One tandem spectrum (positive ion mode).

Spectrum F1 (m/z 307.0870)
S, > 30 % at m/z 120.0456 [C7H6NO+], 123.0809 [C8H11O+], 124.0887, 148.0509, 184.0076 [C7H6NO3S+], 204.0448 [C6H10N3O3S+], 241.1100 [C13H13N4O+], 307.0875 [C13H15N4O3S+ (precursor)].
M, 5–30 % at m/z 65.0409, 93.0355, 95.0654, 96.0706, 108.0469 [C3H10NOS+], 121.0480, 122.0737, 125.0911, 136.0406 [C7H6NO2+], 186.0338 [C6H8N3O2S+], 212.1034, 213.1141 [C12H13N4+], 214.0991, 242.1096.
W, ≤ 5 % at m/z 138.0549 [C7H8NO2+].
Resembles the [M+H]+ spectrum of Sulfisomidine (Cc1cc(NS(=O)(=O)c2ccc(N)cc2)nc(C)n1, m/z 279.0910); the precursor differs by +CO. So [M+H]+ of C13H14N4O3S. The formula is firmer than the structure. It comes off at 3.8 min.

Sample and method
Acquired on: impact
Study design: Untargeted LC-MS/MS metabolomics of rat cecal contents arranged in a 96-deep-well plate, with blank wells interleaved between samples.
Run type: blank
Method: C18 reversed-phase UHPLC, positive mode, Bruker maXis Impact
Keywords: GNPS, Metabolomics
Accession: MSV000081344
